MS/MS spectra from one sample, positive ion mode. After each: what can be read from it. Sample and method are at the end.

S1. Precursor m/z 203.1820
Vs, above 50% of base peak: 203.180 [C15H23+ precursor]. M, 5-20%: 147.117,107.087 [C8H11+ loss of C7H12],95.086 [C7H11+],109.101 [C8H13+ loss of C7H10],133.102 [C10H13+ loss of C5H10],161.133 [C12H17+ loss of C3H6],121.101,105.070 [C8H9+ loss of C7H14]. W, below 5%: 175.146,119.086 [C9H11+ loss of C6H12],135.118 [C10H15+ loss of C5H8],123.118 [C9H15+ loss of C6H8],81.070 [C6H9+],176.153,91.056,148.119,93.072,162.139,96.090,97.101.
Annotation: Composition C15H23+; not identified further. Estimated probability 1.00. Retention 15.6 min.

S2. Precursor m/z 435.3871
Vs, above 50% of base peak: 177.128 [C12H17O+]. S, 20-50%: 107.049 [C7H7O+]. M, 5-20%: 178.131,83.086 [C6H11+]. W, below 5%: 149.096 [C10H13O+],108.052.
Annotation: C28H51O3+ fits the precursor and fragments; [M+H]+ of C28H50O3. Structure not assigned. Retention 15.6 min.

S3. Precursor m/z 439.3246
Vs, above 50% of base peak: 439.320 [C29H43O3+ precursor]. M, 5-20%: 411.327 [C28H43O2+ loss of CO],121.101,81.071 [C6H9+],149.132,109.102 [C8H13+],167.070 [C9H11O3+],221.118 [C13H17O3+],412.327,289.178,421.313,95.085 [C7H11+],135.117 [C10H15+],203.179 [C15H23+]. W, below 5%: 191.180 [C14H23+],273.255,137.132 [C10H17+],123.119,245.189,205.194,178.128,139.110.
Annotation: Composition C29H43O3+; not identified further. Estimated probability 1.00. Retention 15.5 min.
Ranked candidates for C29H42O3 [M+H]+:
- CC(C)=CCCC(C)=CCCC(C)=CCCC1(C)CCc2c(C=O)c(O)c(C)c(C)c2O1, p=17%
- CC(C)=CCCC(C)=CCCC(C)=CCCC1(C)CCc2c(C)c(OC=O)cc(C)c2O1, p=3%
- CC(C)=CCCC(C)=CCCC(C)=CCCC1(C)CCc2c(C)c(O)c(C=O)c(C)c2O1, p=3%
- none of these, p=77%

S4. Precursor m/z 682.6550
Vs, above 50% of base peak: 409.382 [C30H49+],203.179 [C15H23+]. S, 20-50%: 410.385,191.179 [C14H23+],163.148 [C12H19+]. M, 5-20%: 189.163 [C14H21+],217.195 [C16H25+],149.132,109.102 [C8H13+],205.195 [C15H25+],219.211 [C16H27+],135.117 [C10H15+],95.086 [C7H11+],247.241,137.132 [C10H17+],123.117 [C9H15+],204.183,177.054,177.164 [C13H21+],151.147 [C11H19+],161.132 [C12H17+],173.095.
Annotation: C46H84NO2+; most likely C46H80O2 as [M+NH4]+. No structure assigned. Estimated probability 0.91. Retention 15.7 min.

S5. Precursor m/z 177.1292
Vs, above 50% of base peak: 177.129 [C12H17O+ precursor],107.049 [C7H7O+ loss of C5H10]. S, 20-50%: 121.064. M, 5-20%: 77.041,159.114,149.135,83.088,91.054 [C7H7+ loss of C5H10O],118.084,160.082,150.134,145.112,107.081. W, below 5%: 133.065 [C9H9O+ loss of C3H8],138.988.
Annotation: C12H17O+; most likely C12H16O as [M+H]+. No structure assigned. Estimated probability 0.94. Retention 15.4 min.

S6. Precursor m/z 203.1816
Vs, above 50% of base peak: 203.179 [C15H23+ precursor]. S, 20-50%: 147.116. M, 5-20%: 95.086 [C7H11+],161.132 [C12H17+ loss of C3H6],109.101 [C8H13+ loss of C7H10],133.101 [C10H13+ loss of C5H10],81.073,119.086 [C9H11+ loss of C6H12],105.070 [C8H9+ loss of C7H14],107.085 [C8H11+ loss of C7H12]. W, below 5%: 121.100,175.151,123.121,135.119,148.118,93.073,91.054 [C7H7+],94.079,169.084,136.125,119.105,146.146.
Annotation: Composition C15H23+; not identified further. Estimated probability 1.00. Retention 15.5 min.

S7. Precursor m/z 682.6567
Vs, above 50% of base peak: 409.383 [C30H49+],203.180 [C15H23+]. S, 20-50%: 410.387,163.148 [C12H19+],191.180 [C14H23+],189.164 [C14H21+]. M, 5-20%: 149.133,217.196 [C16H25+],205.196 [C15H25+],109.101 [C8H13+],219.212 [C16H27+],137.132,247.242 [C18H31+],95.086 [C7H11+],204.185,135.118 [C10H15+],177.165,123.115,161.133 [C12H17+],121.102,261.258 [C19H33+]. W, below 5%: 175.114.
Annotation: C46H84NO2+; most likely C46H80O2 as [M+NH4]+. No structure assigned. Estimated probability 0.91. Retention 16.0 min.

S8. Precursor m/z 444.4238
Vs, above 50% of base peak: 427.393 [C30H51O+ loss of NH3],409.382 [C30H49+ loss of H2O + NH3]. S, 20-50%: 191.180 [C14H23+],428.398,219.212 [C16H27+],410.386,444.422 [C30H54NO+ precursor],149.023. M, 5-20%: 109.103,149.133,205.197,163.148 [C12H19+],207.175 [C14H23O+],203.179 [C15H23+],123.116,135.118,85.103,137.133 [C10H17+],141.163 [C10H21+],189.163 [C14H21+],192.183,95.084.
Annotation: C30H54NO+; most likely C30H50O as [M+NH4]+. No structure assigned. Estimated probability 0.85. Retention 16.0 min.

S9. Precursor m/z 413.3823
Vs, above 50% of base peak: 413.379 [C29H49O+ precursor],163.148 [C12H19+]. S, 20-50%: 219.211 [C16H27+],395.368 [C29H47+ loss of H2O],149.133,271.242 [C20H31+]. M, 5-20%: 123.117 [C9H15+],109.102 [C8H13+],95.086 [C7H11+],177.164 [C13H21+],135.118 [C10H15+],175.148 [C13H19+],233.226 [C17H29+],203.179 [C15H23+],189.164 [C14H21+],396.369,161.133 [C12H17+],205.195 [C15H25+],397.347 [C28H45O+ loss of CH4],191.180 [C14H23+],191.107,329.285 [C23H37O+ loss of C6H12].
Annotation: C29H49O+; most likely C29H48O as [M+H]+. No structure assigned. Estimated probability 0.74. Retention 16.1 min.

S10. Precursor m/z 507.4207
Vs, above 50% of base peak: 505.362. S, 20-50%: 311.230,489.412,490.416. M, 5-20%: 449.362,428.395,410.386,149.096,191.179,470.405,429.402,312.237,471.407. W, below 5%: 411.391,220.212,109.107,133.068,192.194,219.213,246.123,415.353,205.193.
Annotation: No annotation. Retention 15.8 min.

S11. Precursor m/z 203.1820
Vs, above 50% of base peak: 203.180 [C15H23+ precursor]. S, 20-50%: 147.117. M, 5-20%: 95.086 [C7H11+],107.085 [C8H11+ loss of C7H12],109.101 [C8H13+ loss of C7H10],133.102 [C10H13+ loss of C5H10],121.101,161.134,119.085 [C9H11+ loss of C6H12]. W, below 5%: 105.070 [C8H9+ loss of C7H14],175.149 [C13H19+ loss of C2H4],81.072,93.070 [C7H9+],123.117 [C9H15+ loss of C6H8],135.117 [C10H15+ loss of C5H8],148.122,91.054 [C7H7+],79.054 [C6H7+],162.139,122.105,96.089,108.088.
Annotation: Composition C15H23+; not identified further. Estimated probability 1.00. Retention 15.6 min.

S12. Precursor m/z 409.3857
Vs, above 50% of base peak: 409.381 [C30H49+ precursor],191.180 [C14H23+],245.188. S, 20-50%: 203.179 [C15H23+],163.149 [C12H19+],109.100,149.132,123.117 [C9H15+],137.132 [C10H17+],217.195 [C16H25+],95.086 [C7H11+],135.118 [C10H15+],121.102. M, 5-20%: 233.191,189.166,227.180 [C17H23+],205.196 [C15H25+],177.162,215.179 [C16H23+],147.117,219.210,407.370.
Annotation: Composition C30H49+; not identified further. Estimated probability 1.00. Retention 15.7 min.
Ranked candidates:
- beta-amyrin, CC1(C)CCC2(C)CCC3(C)C(=CCC4C5(C)CCC(O)C(C)(C)C5CCC43C)C2C1 as [M+H-H2O]+, p=7%
- Dammarenediol II, CC(C)=CCCC(C)(O)C1CCC2(C)C1CCC1C3(C)CCC(O)C(C)(C)C3CCC12C as [M+H-2H2O]+, p=6%
- none of these, p=87%

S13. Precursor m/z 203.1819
Vs, above 50% of base peak: 203.180 [C15H23+ precursor]. S, 20-50%: 147.117. M, 5-20%: 109.102 [C8H13+ loss of C7H10],133.101 [C10H13+ loss of C5H10],105.069,95.085 [C7H11+],175.146,121.101,119.086 [C9H11+ loss of C6H12]. W, below 5%: 161.134,93.070 [C7H9+],107.086 [C8H11+ loss of C7H12],169.081,110.106,162.147,107.008,174.143,107.108,121.121,79.057,106.074,135.118.
Annotation: Composition C15H23+; not identified further. May be an in-source fragment. Estimated probability 0.97. Retention 16.0 min.

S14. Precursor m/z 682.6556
Vs, above 50% of base peak: 409.383 [C30H49+],203.180 [C15H23+]. S, 20-50%: 191.179 [C14H23+],410.386,163.149 [C12H19+],149.133. M, 5-20%: 189.165 [C14H21+],217.195 [C16H25+],205.195 [C15H25+],109.102 [C8H13+],219.211 [C16H27+],137.132 [C10H17+],123.117 [C9H15+],204.182,247.243 [C18H31+],135.117 [C10H15+],95.086 [C7H11+],177.164 [C13H21+],175.112 [C12H15O+],161.133 [C12H17+]. W, below 5%: 177.054,175.148 [C13H19+].
Annotation: C46H84NO2+; most likely C46H80O2 as [M+NH4]+. No structure assigned. Estimated probability 0.91. Retention 16.1 min.

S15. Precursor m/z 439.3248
Vs, above 50% of base peak: 439.320 [C29H43O3+ precursor]. M, 5-20%: 149.133,289.178,411.324 [C28H43O2+ loss of CO],221.116,121.101,137.133 [C10H17+],273.257 [C20H33+],109.101 [C8H13+],81.072,123.115,95.085 [C7H11+],163.148 [C12H19+],165.089,167.069,412.330. W, below 5%: 421.308,217.195 [C16H25+],107.086 [C8H11+],135.116,189.165 [C14H21+],191.180 [C14H23+].
Annotation: Composition C29H43O3+; not identified further. Estimated probability 1.00. Retention 15.2 min.
Ranked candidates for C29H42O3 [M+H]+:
- CC(C)=CCCC(C)=CCCC(C)=CCCC1(C)CCc2c(C=O)c(O)c(C)c(C)c2O1, p=17%
- CC(C)=CCCC(C)=CCCC(C)=CCCC1(C)CCc2c(C)c(OC=O)cc(C)c2O1, p=3%
- CC(C)=CCCC(C)=CCCC(C)=CCCC1(C)CCc2c(C)c(O)c(C=O)c(C)c2O1, p=3%
- none of these, p=77%

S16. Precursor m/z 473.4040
Vs, above 50% of base peak: 175.113 [C12H15O+],133.065 [C9H9O+]. S, 20-50%: 147.117. M, 5-20%: 107.050 [C7H7O+],176.115,81.071 [C6H9+],134.069,105.070 [C8H9+]. W, below 5%: 473.400 [C31H53O3+ precursor],133.099,121.065,177.125.
Annotation: Composition C31H53O3+; not identified further. Estimated probability 0.99. Retention 15.6 min.

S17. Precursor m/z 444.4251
Vs, above 50% of base peak: 137.133 [C10H17+],149.133,109.102 [C8H13+],81.071 [C6H9+],95.086 [C7H11+],123.117 [C9H15+],177.164 [C13H21+],135.117 [C10H15+],121.102. S, 20-50%: 163.148 [C12H19+],205.196 [C15H25+],217.196 [C16H25+],427.393 [C30H51O+ loss of NH3],409.383 [C30H49+ loss of H2O + NH3],191.180 [C14H23+],203.180 [C15H23+],107.086 [C8H11+],161.133 [C12H17+],147.117,151.148 [C11H19+],175.148 [C13H19+],189.163 [C14H21+].
Annotation: Composition C30H54NO+; not identified further. Class: Prenol lipids. Estimated probability 1.00. Retention 16.1 min.
Ranked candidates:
- 2,3-Oxidosqualene, CC(C)=CCCC(C)=CCCC(C)=CCCC=C(C)CCC=C(C)CCC1OC1(C)C as [M+NH4]+, p=26%
- CC(C)=CCCC(C)(O)C1CCC2(C)C1CCC1C3(C)CCC(N)C(C)(C)C3CCC12C as [M+H]+, p=4%
- none of these, p=70%

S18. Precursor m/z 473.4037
Vs, above 50% of base peak: 175.113 [C12H15O+],133.066 [C9H9O+]. M, 5-20%: 147.117,107.049 [C7H7O+],176.115,134.068,81.071 [C6H9+],473.399 [C31H53O3+ precursor]. W, below 5%: 105.070 [C8H9+],121.065,133.100,157.102,147.081.
Annotation: Composition C31H53O3+; not identified further. Estimated probability 0.99. Retention 15.6 min.

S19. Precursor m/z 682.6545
Vs, above 50% of base peak: 409.382 [C30H49+]. S, 20-50%: 203.180 [C15H23+],410.386,163.148 [C12H19+],191.180 [C14H23+]. M, 5-20%: 189.164 [C14H21+],217.194 [C16H25+],149.133,205.195 [C15H25+],309.130,137.132 [C10H17+],219.210 [C16H27+],109.102 [C8H13+],247.242 [C18H31+],204.183,123.117 [C9H15+],95.086 [C7H11+],177.164 [C13H21+],299.274 [C22H35+],161.132 [C12H17+],135.117 [C10H15+]. W, below 5%: 151.148 [C11H19+].
Annotation: C46H84NO2+; most likely C46H80O2 as [M+NH4]+. No structure assigned. Estimated probability 0.92. Retention 15.8 min.

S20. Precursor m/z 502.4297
Vs, above 50% of base peak: 425.378 [C30H49O+ loss of C2H7NO2]. S, 20-50%: 426.381. M, 5-20%: 191.180 [C14H23+],217.193,487.377,467.384,301.218 [C20H29O2+],407.368 [C30H47+ loss of C2H9NO3],203.182,205.196 [C15H25+],127.114,149.134,173.096 [C12H13O+],485.398 [C32H53O3+ loss of NH3],175.112 [C12H15O+],147.118,177.127 [C12H17O+],119.088,191.109,229.196 [C17H25+],121.102,123.119.
Annotation: C32H56NO3+; most likely C32H52O3 as [M+NH4]+. No structure assigned. Estimated probability 0.95. Retention 16.1 min.

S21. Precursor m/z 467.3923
Vs, above 50% of base peak: 467.388 [C32H51O2+ precursor],407.366 [C30H47+ loss of C2H4O2],191.179,205.194 [C15H25+]. S, 20-50%: 189.164 [C14H21+],217.196 [C16H25+],203.178,245.226 [C18H29+],408.371. M, 5-20%: 215.180 [C16H23+],109.101 [C8H13+],231.211 [C17H27+],271.241 [C20H31+],95.086 [C7H11+],135.118 [C10H15+],201.163,229.194,161.134 [C12H17+],192.184,149.132,177.165 [C13H21+],121.102.
Annotation: Composition C32H51O2+; not identified further. Estimated probability 1.00. Retention 15.1 min.

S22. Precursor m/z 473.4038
Vs, above 50% of base peak: 175.112 [C12H15O+]. S, 20-50%: 133.065 [C9H9O+],147.117. M, 5-20%: 176.115,107.050 [C7H7O+],193.121,105.070 [C8H9+]. W, below 5%: 81.070 [C6H9+],134.068,133.100,121.066,177.126,119.084,455.390.
Annotation: Composition C31H53O3+; not identified further. Estimated probability 0.99. Retention 15.5 min.

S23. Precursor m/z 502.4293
Vs, above 50% of base peak: 425.378 [C30H49O+ loss of C2H7NO2]. S, 20-50%: 426.382. M, 5-20%: 191.180 [C14H23+],203.180 [C15H23+],407.367 [C30H47+ loss of C2H9NO3],205.195 [C15H25+],191.108,173.096 [C12H13O+],217.198,95.086 [C7H11+],467.386,145.101 [C11H13+],149.132,135.117 [C10H15+],485.399 [C32H53O3+ loss of NH3],229.194 [C17H25+],427.379,109.102 [C8H13+],301.214,189.163 [C14H21+],289.216 [C19H29O2+],127.115.
Annotation: C32H56NO3+; most likely C32H52O3 as [M+NH4]+. No structure assigned. Estimated probability 0.95. Retention 16.1 min.

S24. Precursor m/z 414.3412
Vs, above 50% of base peak: 203.180 [C15H23+]. S, 20-50%: 147.117,109.101 [C8H13+],177.127 [C12H17O+],95.086 [C7H11+]. M, 5-20%: 107.085 [C8H11+],133.100,149.132,381.350,399.360,121.100,161.133 [C12H17+],107.049 [C7H7O+],204.183,119.084,135.116 [C10H15+],93.070 [C7H9+],105.069 [C8H9+],81.070 [C6H9+],175.148 [C13H19+],195.137,123.118 [C9H15+].
Annotation: C27H44NO2+; most likely C27H40O2 as [M+NH4]+. No structure assigned. Estimated probability 0.92. Retention 15.7 min.

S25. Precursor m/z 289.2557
Vs, above 50% of base peak: 271.241 [C20H31+ loss of H2O],289.252 [C20H33O+ precursor],177.164 [C13H21+]. S, 20-50%: 149.133,109.102 [C8H13+],121.101,163.149 [C12H19+],135.118,123.116 [C9H15+]. M, 5-20%: 272.246,147.118,107.085 [C8H11+],175.147 [C13H19+],161.133 [C12H17+],201.164 [C15H21+ loss of C5H12O],81.070 [C6H9+],203.179 [C15H23+ loss of C5H10O],95.085 [C7H11+],119.085 [C9H11+],178.167,215.178,189.162.
Annotation: Composition C20H33O+; not identified further. Estimated probability 1.00. Retention 15.8 min.

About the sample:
Sample origin: Euphorbia hyssopifolia
Acquired on: Maxis II q-TOF
Preparation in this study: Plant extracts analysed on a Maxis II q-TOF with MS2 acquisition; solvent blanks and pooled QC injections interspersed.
Material: stem
Project: Various plant parts
